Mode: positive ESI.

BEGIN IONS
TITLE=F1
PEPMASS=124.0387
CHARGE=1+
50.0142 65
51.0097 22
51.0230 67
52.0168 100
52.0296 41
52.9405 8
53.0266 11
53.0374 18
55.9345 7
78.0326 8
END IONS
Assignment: Level 2: nicotinic acid | C6H5NO2 | [M+H]+ | O=C(O)c1cccnc1. (Organoheterocyclic compounds > Pyridines and derivatives). tR 0.5 min.
Peak assignments: m/z 51.0230 C4H3+ loss of C2H3NO2; m/z 52.0168 C3H2N+ loss of C3H4O2; m/z 53.0374 C4H5+ loss of C2HNO2

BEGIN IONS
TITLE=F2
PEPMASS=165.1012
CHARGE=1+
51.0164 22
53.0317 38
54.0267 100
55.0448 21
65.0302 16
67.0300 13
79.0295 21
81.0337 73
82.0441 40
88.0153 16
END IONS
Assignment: Unknown. tR 0.5 min.

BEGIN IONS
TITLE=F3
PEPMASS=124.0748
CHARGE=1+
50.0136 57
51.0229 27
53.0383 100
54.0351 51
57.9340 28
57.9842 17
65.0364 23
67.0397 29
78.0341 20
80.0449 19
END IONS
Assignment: Likely formula C7H9NO ([M+H]+, ion C7H10NO+). (p = 0.94). tR 0.6 min.
Structure candidates for C7H9NO [M+H]+, most likely first: 2-(Pyridin-2-yl)ethanol, OCCc1ccccn1, p=19%; 3-ethyl-4-ethynylazetidin-2-one, C#CC1NC(=O)C1CC, p=6%; none of these, p=75%
Peak assignments: m/z 51.0229 C4H3+ loss of C3H7NO; m/z 53.0383 C4H5+ loss of C3H5NO; m/z 54.0351 C3H4N+ loss of C4H6O; m/z 78.0341 C5H4N+ loss of C2H6O

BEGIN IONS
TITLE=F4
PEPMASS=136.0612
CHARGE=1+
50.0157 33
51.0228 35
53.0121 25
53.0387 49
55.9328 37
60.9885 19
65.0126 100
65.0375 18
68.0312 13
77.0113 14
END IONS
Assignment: Ion formula C5H6N5+; adduct and structure open. (p = 0.95). tR 0.6 min.
Peak assignments: m/z 53.0121 C2HN2+ loss of C3H5N3; m/z 65.0126 C3HN2+ loss of C2H5N3

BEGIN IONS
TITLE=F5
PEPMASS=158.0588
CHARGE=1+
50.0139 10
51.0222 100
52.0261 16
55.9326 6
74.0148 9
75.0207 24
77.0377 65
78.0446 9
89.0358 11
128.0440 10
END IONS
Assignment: Ion formula C10H8NO+; adduct and structure open. (p = 0.92). tR 0.7 min.
Peak assignments: m/z 51.0222 C4H3+; m/z 77.0377 C6H5+ loss of C4H3NO

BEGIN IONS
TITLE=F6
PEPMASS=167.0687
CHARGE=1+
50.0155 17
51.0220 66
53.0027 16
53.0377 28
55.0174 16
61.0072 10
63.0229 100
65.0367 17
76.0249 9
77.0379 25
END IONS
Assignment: Likely formula C9H10O3 ([M+H]+, ion C9H11O3+). (p = 0.94). tR 0.7 min.
Structure candidates for C9H10O3 [M+H]+, most likely first: 3,5-Dimethoxybenzaldehyde, COc1cc(C=O)cc(OC)c1, p=22%; 2,4-Dimethoxybenzaldehyde, COc1ccc(C=O)c(OC)c1, p=5%; Acetovanillone, COc1cc(C(C)=O)ccc1O, p=4%; 3-Ethoxy-4-hydroxybenzaldehyde, CCOc1cc(C=O)ccc1O, p=3%; none of these, p=66%
Peak assignments: m/z 51.0220 C4H3+; m/z 53.0027 C3HO+; m/z 53.0377 C4H5+; m/z 55.0174 C3H3O+; m/z 63.0229 C5H3+; m/z 65.0367 C5H5+; m/z 77.0379 C6H5+ loss of C3H6O3

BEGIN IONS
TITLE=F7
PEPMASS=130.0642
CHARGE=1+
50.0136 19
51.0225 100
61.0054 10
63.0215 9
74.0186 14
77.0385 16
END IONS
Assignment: [M+H]+ of Quinoline (C9H7N); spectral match. c1ccc2ncccc2c1. (Quinolines and derivatives). tR 0.8 min.
Peak assignments: m/z 51.0225 C4H3+ loss of C5H5N; m/z 63.0215 C5H3+ loss of C4H5N; m/z 77.0385 C6H5+ phenyl

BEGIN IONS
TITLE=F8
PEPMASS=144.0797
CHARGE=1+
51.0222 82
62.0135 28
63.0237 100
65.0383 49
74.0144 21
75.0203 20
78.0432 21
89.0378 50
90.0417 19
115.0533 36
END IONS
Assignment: Ion formula C10H10N+; adduct and structure open. Class: Quinolines and derivatives. (p = 1.00). tR 0.8 min.
Peak assignments: m/z 51.0222 C4H3+ loss of C6H7N; m/z 63.0237 C5H3+ loss of C5H7N; m/z 65.0383 C5H5+ loss of C5H5N; m/z 89.0378 C7H5+ loss of C3H5N; m/z 115.0533 C9H7+ loss of CH3N

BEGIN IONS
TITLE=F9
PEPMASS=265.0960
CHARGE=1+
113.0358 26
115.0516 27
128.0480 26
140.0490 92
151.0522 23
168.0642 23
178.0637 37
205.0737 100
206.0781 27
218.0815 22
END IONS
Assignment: Likely formula C16H12N2O2 ([M+H]+, ion C16H13N2O2+). (p = 0.97). tR 1.3 min.
Structure candidates for C16H12N2O2 [M+H]+, most likely first: Perlolyrine, OCc1ccc(-c2nccc3c2[nH]c2ccccc23)o1, p=22%; 2-(1H-indolizino[8,7-b]indol-2-yl)acetic acid, O=C(O)CC1=Cn2ccc3c4ccccc4nc-3c2C1, p=7%; [2-(9H-pyrido[3,4-b]indol-1-yl)furan-3-yl]methanol, OCc1ccoc1-c1nccc2c1[nH]c1ccccc12, p=3%; none of these, p=68%
Peak assignments: m/z 113.0358 C4H5N2O2+; m/z 128.0480 C9H6N+; m/z 140.0490 C10H6N+; m/z 151.0522 C12H7+; m/z 178.0637 C13H8N+ loss of C3H5NO2; m/z 205.0737 C14H9N2+ loss of C2H4O2

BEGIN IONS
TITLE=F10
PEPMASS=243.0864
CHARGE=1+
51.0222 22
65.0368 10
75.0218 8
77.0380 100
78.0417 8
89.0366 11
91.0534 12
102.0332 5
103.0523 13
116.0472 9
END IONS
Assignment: [M+H]+ of lumichrome (C12H10N4O2); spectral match. Cc1cc2nc3nc(O)nc(O)c3nc2cc1C. Class: Organoheterocyclic compounds > Pteridines and derivatives. tR 1.3 min.
Peak assignments: m/z 51.0222 C4H3+; m/z 65.0368 C5H5+; m/z 77.0380 C6H5+ phenyl; m/z 89.0366 C7H5+; m/z 91.0534 C7H7+; m/z 102.0332 C7H4N+; m/z 103.0523 C8H7+

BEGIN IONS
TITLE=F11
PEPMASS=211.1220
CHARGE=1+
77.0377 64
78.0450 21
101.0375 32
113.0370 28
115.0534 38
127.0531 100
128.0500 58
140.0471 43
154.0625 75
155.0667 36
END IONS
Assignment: Likely formula C14H14N2 ([M+H]+, ion C14H15N2+). (p = 0.94). tR 1.3 min.
Structure candidates for C14H14N2 [M+H]+, most likely first: 1-propyl-9H-pyrido[3,4-b]indole, CCCc1nccc2c1[nH]c1ccccc12, p=41%; none of these, p=59%
Peak assignments: m/z 77.0377 C6H5+; m/z 101.0375 C8H5+; m/z 113.0370 C9H5+ loss of C5H10N2; m/z 115.0534 C9H7+ loss of C5H8N2; m/z 127.0531 C10H7+ loss of C4H8N2; m/z 128.0500 C9H6N+ loss of C5H9N

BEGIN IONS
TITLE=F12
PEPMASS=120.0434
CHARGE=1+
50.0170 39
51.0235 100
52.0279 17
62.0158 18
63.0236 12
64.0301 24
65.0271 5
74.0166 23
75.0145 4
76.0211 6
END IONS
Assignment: Ion formula C7H6NO+; adduct and structure open. (p = 0.98). tR 1.3 min.
Peak assignments: m/z 51.0235 C4H3+ loss of C3H3NO; m/z 63.0236 C5H3+ loss of C2H3NO

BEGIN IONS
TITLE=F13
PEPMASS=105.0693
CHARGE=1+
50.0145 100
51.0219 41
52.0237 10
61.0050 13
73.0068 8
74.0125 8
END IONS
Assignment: Ion formula C8H9+; adduct and structure open. (p = 1.00). tR 1.4 min.
Peak assignments: m/z 51.0219 C4H3+ loss of C4H6

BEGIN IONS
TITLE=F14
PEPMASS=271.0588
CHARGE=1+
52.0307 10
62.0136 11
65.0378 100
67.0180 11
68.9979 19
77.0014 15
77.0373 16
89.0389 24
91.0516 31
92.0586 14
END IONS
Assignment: Ion formula C15H11O5+; adduct and structure open. (p = 0.99). tR 1.7 min.
Peak assignments: m/z 65.0378 C5H5+; m/z 67.0180 C4H3O+; m/z 68.9979 C3HO2+; m/z 77.0373 C6H5+; m/z 89.0389 C7H5+

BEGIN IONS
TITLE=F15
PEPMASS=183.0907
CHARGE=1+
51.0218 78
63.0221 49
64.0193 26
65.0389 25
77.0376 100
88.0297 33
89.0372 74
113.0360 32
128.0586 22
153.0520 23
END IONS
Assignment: Ion formula C12H11N2+; adduct and structure open. (p = 1.00). tR 1.7 min.
Peak assignments: m/z 51.0218 C4H3+; m/z 63.0221 C5H3+; m/z 64.0193 C4H2N+; m/z 65.0389 C5H5+; m/z 77.0376 C6H5+; m/z 89.0372 C7H5+ loss of C5H6N2

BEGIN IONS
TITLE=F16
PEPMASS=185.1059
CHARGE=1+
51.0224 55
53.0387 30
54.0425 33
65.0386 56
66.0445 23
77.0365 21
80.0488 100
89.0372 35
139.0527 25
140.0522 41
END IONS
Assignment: Likely formula C12H12N2 ([M+H]+, ion C12H13N2+). (p = 0.97). tR 1.8 min.
Peak assignments: m/z 51.0224 C4H3+; m/z 53.0387 C4H5+; m/z 65.0386 C5H5+; m/z 80.0488 C5H6N+; m/z 89.0372 C7H5+ loss of C5H8N2; m/z 139.0527 C11H7+ loss of CH6N2

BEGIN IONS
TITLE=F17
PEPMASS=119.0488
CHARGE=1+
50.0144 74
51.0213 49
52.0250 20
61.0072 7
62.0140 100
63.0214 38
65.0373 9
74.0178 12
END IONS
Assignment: Ion formula C8H7O+; adduct and structure open. (p = 1.00). tR 2.2 min.
Peak assignments: m/z 51.0213 C4H3+ loss of C4H4O; m/z 63.0214 C5H3+ loss of C3H4O; m/z 65.0373 C5H5+ loss of C3H2O

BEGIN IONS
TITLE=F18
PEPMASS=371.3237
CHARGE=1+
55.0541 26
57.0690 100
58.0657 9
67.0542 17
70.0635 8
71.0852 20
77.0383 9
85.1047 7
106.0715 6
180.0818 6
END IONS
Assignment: Ion formula C21H43N2O3+; adduct and structure open. (p = 0.99). tR 2.2 min.
Peak assignments: m/z 55.0541 C4H7+; m/z 57.0690 C4H9+; m/z 58.0657 C3H8N+; m/z 67.0542 C5H7+; m/z 70.0635 C4H8N+; m/z 71.0852 C5H11+; m/z 77.0383 C6H5+

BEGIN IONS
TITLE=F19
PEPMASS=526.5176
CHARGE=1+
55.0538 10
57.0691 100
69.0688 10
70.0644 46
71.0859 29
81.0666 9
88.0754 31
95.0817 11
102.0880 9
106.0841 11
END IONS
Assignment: Ion formula C33H68NO3+; adduct and structure open. (p = 0.96). tR 2.4 min.
Peak assignments: m/z 55.0538 C4H7+; m/z 57.0691 C4H9+; m/z 69.0688 C5H9+; m/z 71.0859 C5H11+

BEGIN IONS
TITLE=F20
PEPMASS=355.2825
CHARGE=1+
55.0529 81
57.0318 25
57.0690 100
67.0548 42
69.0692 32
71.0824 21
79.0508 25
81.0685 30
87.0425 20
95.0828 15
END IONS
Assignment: Ion formula C21H39O4+; adduct and structure open. (p = 1.00). tR 2.5 min.
Peak assignments: m/z 55.0529 C4H7+; m/z 57.0318 C3H5O+; m/z 57.0690 C4H9+; m/z 67.0548 C5H7+; m/z 69.0692 C5H9+; m/z 81.0685 C6H9+; m/z 87.0425 C4H7O2+

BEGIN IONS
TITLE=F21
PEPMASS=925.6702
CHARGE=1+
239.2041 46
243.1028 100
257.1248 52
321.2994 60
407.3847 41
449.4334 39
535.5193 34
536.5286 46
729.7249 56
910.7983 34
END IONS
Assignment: Not annotated. tR 2.5 min.

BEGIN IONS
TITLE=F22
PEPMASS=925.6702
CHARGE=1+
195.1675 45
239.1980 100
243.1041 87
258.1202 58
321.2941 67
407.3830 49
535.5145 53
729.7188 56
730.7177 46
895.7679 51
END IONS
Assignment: Unassigned. tR 2.5 min.

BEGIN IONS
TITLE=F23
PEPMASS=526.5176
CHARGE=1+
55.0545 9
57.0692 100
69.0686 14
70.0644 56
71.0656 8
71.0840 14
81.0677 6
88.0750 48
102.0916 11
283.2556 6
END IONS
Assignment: Ion formula C33H68NO3+; adduct and structure open. (p = 0.96). tR 2.8 min.
Peak assignments: m/z 55.0545 C4H7+; m/z 57.0692 C4H9+; m/z 69.0686 C5H9+; m/z 71.0840 C5H11+

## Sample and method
Source: Antarctic bacteria
Mass spectrometer: Agilent QTOF
Run details: treatment: sodium nitroprusside (SNP); medium: IMA
Data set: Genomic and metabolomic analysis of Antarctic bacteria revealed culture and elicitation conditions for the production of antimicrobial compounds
